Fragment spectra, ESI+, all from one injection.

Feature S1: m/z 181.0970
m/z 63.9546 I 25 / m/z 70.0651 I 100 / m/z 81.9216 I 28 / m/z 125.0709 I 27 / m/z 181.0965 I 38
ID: The ion is C9H13N2O2+. Retention time: 31 s. Collision energy 50.
Assigned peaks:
181.0965: C9H13N2O2+ (precursor)
125.0709: C6H9N2O+
70.0651: C4H8N+

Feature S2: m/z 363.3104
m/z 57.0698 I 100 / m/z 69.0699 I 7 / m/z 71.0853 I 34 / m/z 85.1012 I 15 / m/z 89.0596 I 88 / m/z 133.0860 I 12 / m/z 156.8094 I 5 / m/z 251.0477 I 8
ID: Level 3: C20H42O5 | [M+H]+ | 3,6,9,12-Tetraoxatetracosan-1-ol or isomer | CCCCCCCCCCCCOCCOCCOCCOCCO The spectrum does not place double bonds or branches. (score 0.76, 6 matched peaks). Retention time: 45 s. Collision energy 50.
Assigned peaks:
85.1012: C6H13+
71.0853: C5H11+
69.0699: C5H9+
57.0698: C4H9+

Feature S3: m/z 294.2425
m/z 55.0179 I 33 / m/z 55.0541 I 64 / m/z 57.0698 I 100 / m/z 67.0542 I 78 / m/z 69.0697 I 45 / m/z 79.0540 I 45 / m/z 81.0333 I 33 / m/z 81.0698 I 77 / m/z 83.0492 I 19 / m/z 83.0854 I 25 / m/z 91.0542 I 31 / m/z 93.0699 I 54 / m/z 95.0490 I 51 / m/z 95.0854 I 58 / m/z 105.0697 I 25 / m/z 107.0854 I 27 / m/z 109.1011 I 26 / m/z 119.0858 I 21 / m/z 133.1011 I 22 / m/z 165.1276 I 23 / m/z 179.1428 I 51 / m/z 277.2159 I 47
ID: The ion is C18H32NO2+. Retention time: 45 s. Collision energy 50.
Assigned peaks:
277.2159: C18H29O2+
179.1428: C12H19O+
165.1276: C11H17O+
133.1011: C10H13+
119.0858: C9H11+
109.1011: C8H13+
107.0854: C8H11+
105.0697: C8H9+
95.0854: C7H11+
95.0490: C6H7O+
93.0699: C7H9+
91.0542: C7H7+
83.0854: C6H11+
83.0492: C5H7O+
81.0698: C6H9+
81.0333: C5H5O+
79.0540: C6H7+
69.0697: C5H9+
67.0542: C5H7+
57.0698: C4H9+
55.0541: C4H7+
55.0179: C3H3O+

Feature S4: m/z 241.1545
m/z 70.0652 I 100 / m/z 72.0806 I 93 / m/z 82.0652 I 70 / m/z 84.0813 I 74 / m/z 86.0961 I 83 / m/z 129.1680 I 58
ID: The ion is C12H21N2O3+. Likely class: Carboxylic acids and derivatives. Retention time: 21 s. Collision energy 50.
Assigned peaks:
86.0961: C5H12N+
84.0813: C5H10N+
82.0652: C5H8N+
72.0806: C4H10N+
70.0652: C4H8N+

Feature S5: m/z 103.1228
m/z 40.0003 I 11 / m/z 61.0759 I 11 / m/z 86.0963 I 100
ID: Ion C5H15N2+, likely [M+H]+ of C5H14N2; structure open. Likely class: Organonitrogen compounds. Retention time: 24 s. Collision energy 50.
Chance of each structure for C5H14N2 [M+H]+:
N-Isopropylethylenediamine, CC(C)NCCN (15%)
Cadaverine, NCCCCCN (11%)
Dimethylaminopropylamine, CN(C)CCCN (7%)
N'-methyl-N'-propan-2-ylmethanediamine, CC(C)N(C)CN (5%)
something else (62%)
Assigned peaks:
86.0963: C5H12N+
61.0759: C2H9N2+

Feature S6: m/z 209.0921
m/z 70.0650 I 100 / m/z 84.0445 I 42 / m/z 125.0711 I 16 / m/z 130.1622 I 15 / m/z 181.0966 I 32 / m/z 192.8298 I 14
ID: The ion is C10H13N2O3+. Likely class: Carboxylic acids and derivatives. Retention time: 25 s. Collision energy 50.
Chance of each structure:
1,7-diazatricyclo[7.3.0.03,7]dodecane-2,6,8-trione, O=C1C2CCC(=O)N2C(=O)C2CCCN12 as [M+H]+ (21%)
Cyclo(Pro-Glu), O=C(O)CCC1NC(=O)C2CCCN2C1=O as [M+H-H2O]+ (10%)
PyroGlu-Pro, O=C1CCC(C(=O)N2CCCC2C(=O)O)N1 as [M+H-H2O]+ (6%)
something else (63%)
Assigned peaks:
181.0966: C9H13N2O2+
125.0711: C6H9N2O+
84.0445: C4H6NO+
70.0650: C4H8N+

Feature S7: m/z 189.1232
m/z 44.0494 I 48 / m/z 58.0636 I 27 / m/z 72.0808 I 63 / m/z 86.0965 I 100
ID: The ion is C8H17N2O3+. Likely class: Carboxylic acids and derivatives. Retention time: 32 s. Collision energy 50.
Assigned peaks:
86.0965: C5H12N+
72.0808: C4H10N+
44.0494: C2H6N+

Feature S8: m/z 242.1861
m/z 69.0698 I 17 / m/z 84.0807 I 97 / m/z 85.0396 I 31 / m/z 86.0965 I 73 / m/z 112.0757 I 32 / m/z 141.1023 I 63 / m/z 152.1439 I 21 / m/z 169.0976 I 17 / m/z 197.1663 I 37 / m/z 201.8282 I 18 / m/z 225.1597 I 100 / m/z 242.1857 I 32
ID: Ion C12H24N3O2+, likely [M+H]+ of C12H23N3O2; structure open. Retention time: 33 s. Collision energy 50.
Chance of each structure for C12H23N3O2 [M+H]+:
3-(4-aminobutyl)-6-(2-methylpropyl)piperazine-2,5-dione, CC(C)CC1NC(=O)C(CCCCN)NC1=O (34%)
3-(4-aminobutyl)-6-[(2S)-butan-2-yl]piperazine-2,5-dione, CCC(C)C1NC(=O)C(CCCCN)NC1=O (in silico) (12%)
something else (54%)
Assigned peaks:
242.1857: C12H24N3O2+ (precursor)
225.1597: C12H21N2O2+
169.0976: C8H13N2O2+
152.1439: C10H18N+
141.1023: C7H13N2O+
112.0757: C6H10NO+
86.0965: C5H12N+
85.0396: C3H5N2O+
84.0807: C5H10N+
69.0698: C5H9+

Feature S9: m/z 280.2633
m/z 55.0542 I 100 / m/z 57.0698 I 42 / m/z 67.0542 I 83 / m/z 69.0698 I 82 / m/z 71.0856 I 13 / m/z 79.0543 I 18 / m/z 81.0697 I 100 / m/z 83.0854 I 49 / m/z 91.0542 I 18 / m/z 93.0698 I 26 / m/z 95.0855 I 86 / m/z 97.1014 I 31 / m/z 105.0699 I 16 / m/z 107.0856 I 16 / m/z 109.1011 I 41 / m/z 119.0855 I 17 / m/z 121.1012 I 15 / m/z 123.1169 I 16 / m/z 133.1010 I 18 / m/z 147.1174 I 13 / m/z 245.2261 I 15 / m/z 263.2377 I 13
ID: The ion is C18H34NO+. Likely class: Fatty Acyls. Retention time: 44 s. Collision energy 50.
Assigned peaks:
263.2377: C18H31O+
245.2261: C18H29+
147.1174: C11H15+
133.1010: C10H13+
123.1169: C9H15+
121.1012: C9H13+
119.0855: C9H11+
109.1011: C8H13+
107.0856: C8H11+
105.0699: C8H9+
97.1014: C7H13+
95.0855: C7H11+
93.0698: C7H9+
91.0542: C7H7+
83.0854: C6H11+
81.0697: C6H9+
79.0543: C6H7+
71.0856: C5H11+
69.0698: C5H9+
67.0542: C5H7+
57.0698: C4H9+
55.0542: C4H7+

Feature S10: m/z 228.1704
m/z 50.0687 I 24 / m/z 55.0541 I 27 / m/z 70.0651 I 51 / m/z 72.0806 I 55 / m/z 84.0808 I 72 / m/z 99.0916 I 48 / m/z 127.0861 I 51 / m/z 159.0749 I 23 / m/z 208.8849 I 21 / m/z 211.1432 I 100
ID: The ion is C11H22N3O2+. Retention time: 34 s. Collision energy 50.
Assigned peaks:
211.1432: C11H19N2O2+
127.0861: C6H11N2O+
99.0916: C5H11N2+
84.0808: C5H10N+
72.0806: C4H10N+
70.0651: C4H8N+
55.0541: C4H7+

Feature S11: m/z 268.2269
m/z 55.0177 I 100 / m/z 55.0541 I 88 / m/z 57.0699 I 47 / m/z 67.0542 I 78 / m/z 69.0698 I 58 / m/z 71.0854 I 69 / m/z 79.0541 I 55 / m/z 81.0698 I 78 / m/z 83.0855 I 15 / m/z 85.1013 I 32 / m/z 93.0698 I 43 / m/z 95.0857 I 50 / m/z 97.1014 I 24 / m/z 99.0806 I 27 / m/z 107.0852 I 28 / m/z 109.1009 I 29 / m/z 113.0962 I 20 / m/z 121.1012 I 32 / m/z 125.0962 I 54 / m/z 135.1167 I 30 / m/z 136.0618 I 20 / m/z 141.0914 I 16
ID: The ion is C16H30NO2+. Retention time: 45 s. Collision energy 50.
Assigned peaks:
141.0914: C8H13O2+
135.1167: C10H15+
125.0962: C8H13O+
121.1012: C9H13+
113.0962: C7H13O+
109.1009: C8H13+
107.0852: C8H11+
99.0806: C6H11O+
97.1014: C7H13+
95.0857: C7H11+
93.0698: C7H9+
85.1013: C6H13+
83.0855: C6H11+
81.0698: C6H9+
79.0541: C6H7+
71.0854: C5H11+
69.0698: C5H9+
67.0542: C5H7+
57.0699: C4H9+
55.0541: C4H7+
55.0177: C3H3O+

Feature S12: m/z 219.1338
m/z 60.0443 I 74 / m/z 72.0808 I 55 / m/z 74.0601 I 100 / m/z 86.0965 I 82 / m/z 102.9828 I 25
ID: The ion is C9H19N2O4+. Likely class: Carboxylic acids and derivatives. Retention time: 29 s. Collision energy 50.
Assigned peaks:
86.0965: C5H12N+
74.0601: C3H8NO+
72.0808: C4H10N+
60.0443: C2H6NO+

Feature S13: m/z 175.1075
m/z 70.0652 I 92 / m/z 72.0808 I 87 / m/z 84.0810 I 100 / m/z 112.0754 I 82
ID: The ion is C7H15N2O3+. Likely class: Carboxylic acids and derivatives. Retention time: 39 s. Collision energy 50.
Chance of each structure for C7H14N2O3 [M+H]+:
N-epsilon-Formyl-L-lysine, NC(CCCCNC=O)C(=O)O (14%)
something else (86%)
Assigned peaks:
112.0754: C6H10NO+
84.0810: C5H10N+
72.0808: C4H10N+
70.0652: C4H8N+

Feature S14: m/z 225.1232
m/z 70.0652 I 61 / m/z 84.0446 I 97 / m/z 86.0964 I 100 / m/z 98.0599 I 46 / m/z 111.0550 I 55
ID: The ion is C11H17N2O3+. Retention time: 31 s. Collision energy 50.
Chance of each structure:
CC(C)CC1NC(=O)C2CC(=O)CN2C1=O as [M+H]+ (in silico) (4%)
CC(C)CC1NC(=O)C(CCC(=O)O)NC1=O as [M+H-H2O]+ (3%)
Pyroglutamylleucine, CC(C)CC(NC(=O)C1CCC(=O)N1)C(=O)O as [M+H-H2O]+ (3%)
something else (90%)
Assigned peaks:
111.0550: C5H7N2O+
98.0599: C5H8NO+
86.0964: C5H12N+
84.0446: C4H6NO+
70.0652: C4H8N+

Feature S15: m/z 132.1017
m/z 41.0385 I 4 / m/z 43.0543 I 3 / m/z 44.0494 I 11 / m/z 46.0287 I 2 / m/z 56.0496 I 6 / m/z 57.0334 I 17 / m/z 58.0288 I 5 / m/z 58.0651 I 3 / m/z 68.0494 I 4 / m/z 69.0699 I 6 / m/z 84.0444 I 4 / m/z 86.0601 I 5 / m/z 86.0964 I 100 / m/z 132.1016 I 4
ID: [M+H]+ of C6H13NO2. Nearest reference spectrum Leucine, CC(C)CC(N)C(=O)O; the fit is partial, so an isomer is as likely. Could also be Norleucine (CCCCC(N)C(=O)O). (Organic acids and derivatives > Carboxylic acids and derivatives). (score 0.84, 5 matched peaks). Retention time: 30 s. Collision energy 50.
Assigned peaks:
132.1016: C6H14NO2+ (precursor)
86.0964: C5H12N+
69.0699: C5H9+
44.0494: C2H6N+
43.0543: C3H7+
41.0385: C3H5+

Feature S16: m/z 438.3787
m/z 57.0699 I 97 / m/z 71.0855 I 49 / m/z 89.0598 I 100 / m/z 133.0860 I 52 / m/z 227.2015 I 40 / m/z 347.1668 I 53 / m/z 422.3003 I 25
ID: Ion C23H52NO6+, likely [M+NH4]+ of C23H48O6; structure open. Likely class: Organooxygen compounds. Retention time: 45 s. Collision energy 50.
Chance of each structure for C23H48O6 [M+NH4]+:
2-[2-[2-[2-(2-tridecoxyethoxy)ethoxy]ethoxy]ethoxy]ethanol, CCCCCCCCCCCCCOCCOCCOCCOCCOCCO (28%)
something else (72%)
Assigned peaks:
71.0855: C5H11+
57.0699: C4H9+

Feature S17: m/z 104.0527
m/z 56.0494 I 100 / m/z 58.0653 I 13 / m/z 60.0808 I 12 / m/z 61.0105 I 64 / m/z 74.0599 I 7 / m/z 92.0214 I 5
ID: The ion is C4H10NS+. Possibly formed in the source. Retention time: 37 s. Collision energy 50.
Assigned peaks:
61.0105: C2H5S+
60.0808: C3H10N+
58.0653: C3H8N+
56.0494: C3H6N+

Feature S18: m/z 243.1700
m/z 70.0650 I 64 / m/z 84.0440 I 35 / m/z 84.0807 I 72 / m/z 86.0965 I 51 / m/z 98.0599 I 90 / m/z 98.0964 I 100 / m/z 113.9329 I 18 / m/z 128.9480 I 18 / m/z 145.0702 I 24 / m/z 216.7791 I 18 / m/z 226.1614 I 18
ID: The ion is C12H23N2O3+. Retention time: 38 s. Collision energy 50.
Assigned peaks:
98.0964: C6H12N+
98.0599: C5H8NO+
86.0965: C5H12N+
84.0807: C5H10N+
84.0440: C4H6NO+
70.0650: C4H8N+

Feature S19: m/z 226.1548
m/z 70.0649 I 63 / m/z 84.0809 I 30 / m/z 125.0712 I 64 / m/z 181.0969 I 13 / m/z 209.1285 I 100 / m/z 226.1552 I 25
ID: Ion C11H20N3O2+, likely [M+H]+ of C11H19N3O2; structure open. Likely class: Carboxylic acids and derivatives. Retention time: 38 s. Collision energy 50.
Chance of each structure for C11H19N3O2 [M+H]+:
NCCCCC1NC(=O)C2CCCN2C1=O (30%)
something else (70%)
Assigned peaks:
226.1552: C11H20N3O2+ (precursor)
209.1285: C11H17N2O2+
181.0969: C9H13N2O2+
125.0712: C6H9N2O+
84.0809: C5H10N+
70.0649: C4H8N+

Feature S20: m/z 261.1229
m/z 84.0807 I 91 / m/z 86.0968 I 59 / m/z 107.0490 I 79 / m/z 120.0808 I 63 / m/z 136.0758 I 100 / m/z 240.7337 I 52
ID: [M+H]+ of C14H16N2O3: cyclo(tyrosyl-prolyl), O=C1NC(Cc2ccc(O)cc2)C(=O)N2CCCC12, or an isomer much like it. Likely class: Carboxylic acids and derivatives. Retention time: 27 s. Collision energy 50.
Chance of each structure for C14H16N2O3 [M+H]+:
cyclo(tyrosyl-prolyl), O=C1NC(Cc2ccc(O)cc2)C(=O)N2CCCC12 (43%)
something else (57%)
Assigned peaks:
136.0758: C8H10NO+
120.0808: C8H10N+
107.0490: C7H7O+
86.0968: C5H12N+
84.0807: C5H10N+

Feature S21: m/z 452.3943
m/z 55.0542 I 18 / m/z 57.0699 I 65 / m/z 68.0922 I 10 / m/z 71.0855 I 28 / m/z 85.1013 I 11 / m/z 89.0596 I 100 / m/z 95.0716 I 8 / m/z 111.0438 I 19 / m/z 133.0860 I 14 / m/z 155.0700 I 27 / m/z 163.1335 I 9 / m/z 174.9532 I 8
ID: Ion C24H54NO6+, likely [M+NH4]+ of C24H50O6; structure open. Likely class: Organooxygen compounds. Retention time: 44 s. Collision energy 50.
Chance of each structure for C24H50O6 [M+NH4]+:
CCCCCCCCCCCCCCOCCOCCOCCOCCOCCO (46%)
something else (54%)
Assigned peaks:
163.1335: C8H19O3+
155.0700: C8H11O3+
111.0438: C6H7O2+
85.1013: C6H13+
71.0855: C5H11+
57.0699: C4H9+
55.0542: C4H7+

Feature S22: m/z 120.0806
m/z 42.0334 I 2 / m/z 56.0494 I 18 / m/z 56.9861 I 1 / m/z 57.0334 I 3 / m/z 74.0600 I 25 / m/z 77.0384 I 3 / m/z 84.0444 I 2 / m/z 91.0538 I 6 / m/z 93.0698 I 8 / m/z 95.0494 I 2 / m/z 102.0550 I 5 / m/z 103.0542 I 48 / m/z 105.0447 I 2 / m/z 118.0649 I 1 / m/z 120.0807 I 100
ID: The ion is C8H10N+. Possibly formed in the source. Retention time: 36 s. Collision energy 50.
Assigned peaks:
120.0807: C8H10N+ (precursor)
103.0542: C8H7+
93.0698: C7H9+
91.0538: C7H7+
77.0384: C6H5+
56.0494: C3H6N+

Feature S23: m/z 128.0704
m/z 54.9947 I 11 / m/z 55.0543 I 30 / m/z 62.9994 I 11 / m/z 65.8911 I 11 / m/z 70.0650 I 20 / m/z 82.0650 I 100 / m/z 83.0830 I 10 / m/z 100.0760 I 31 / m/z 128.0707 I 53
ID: The ion is C6H10NO2+. Retention time: 24 s. Collision energy 50.
Chance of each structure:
O=C(O)C1=NCCCC1 as [M+H]+ (31%)
Isoguvacine, O=C(O)C1=CCNCC1 as [M+H]+ (7%)
O=C(O)C1CCC(O)CN1 as [M+H-H2O]+ (4%)
4-Methylene-proline, C=C1CNC(C(=O)O)C1 as [M+H]+ (4%)
something else (54%)
Assigned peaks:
128.0707: C6H10NO2+ (precursor)
100.0760: C5H10NO+
82.0650: C5H8N+
70.0650: C4H8N+
55.0543: C4H7+

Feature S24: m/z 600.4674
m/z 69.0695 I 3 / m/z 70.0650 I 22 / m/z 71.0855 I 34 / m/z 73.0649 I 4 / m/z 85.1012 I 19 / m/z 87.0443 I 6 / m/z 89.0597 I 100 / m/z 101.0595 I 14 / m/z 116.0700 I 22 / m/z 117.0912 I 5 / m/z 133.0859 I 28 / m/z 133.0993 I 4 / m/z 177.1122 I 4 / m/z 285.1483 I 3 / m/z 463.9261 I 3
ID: The ion is C30H66NO10+. Likely class: Organooxygen compounds. Retention time: 43 s. Collision energy 50.
Assigned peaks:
177.1122: C8H17O4+
133.0859: C6H13O3+
117.0912: C6H13O2+
101.0595: C5H9O2+
89.0597: C4H9O2+
87.0443: C4H7O2+
85.1012: C6H13+
73.0649: C4H9O+
71.0855: C5H11+

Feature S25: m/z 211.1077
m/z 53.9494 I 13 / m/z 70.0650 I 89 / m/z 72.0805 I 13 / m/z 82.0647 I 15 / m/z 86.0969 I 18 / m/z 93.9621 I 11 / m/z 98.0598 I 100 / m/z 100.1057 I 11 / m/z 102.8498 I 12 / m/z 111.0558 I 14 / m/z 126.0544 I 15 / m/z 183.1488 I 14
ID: The ion is C10H15N2O3+. Retention time: 39 s. Collision energy 50.
Chance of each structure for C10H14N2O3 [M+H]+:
Cyclic-Pro-hyp, O=C1C2CC(O)CN2C(=O)C2CCCN12 (10%)
something else (90%)
Assigned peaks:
126.0544: C6H8NO2+
111.0558: C5H7N2O+
98.0598: C5H8NO+
86.0969: C5H12N+
82.0647: C5H8N+
72.0805: C4H10N+
70.0650: C4H8N+

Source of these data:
Organism: Escherichia coli
Acquired on: Thermo Orbitrap Exploris 240
This injection: strain: clinical isolate; material: culture supernatant; treatment: untreated growth control; time: 2 h; sample source: E coli bacteria medium supernatant; timepoint: 2h
Study: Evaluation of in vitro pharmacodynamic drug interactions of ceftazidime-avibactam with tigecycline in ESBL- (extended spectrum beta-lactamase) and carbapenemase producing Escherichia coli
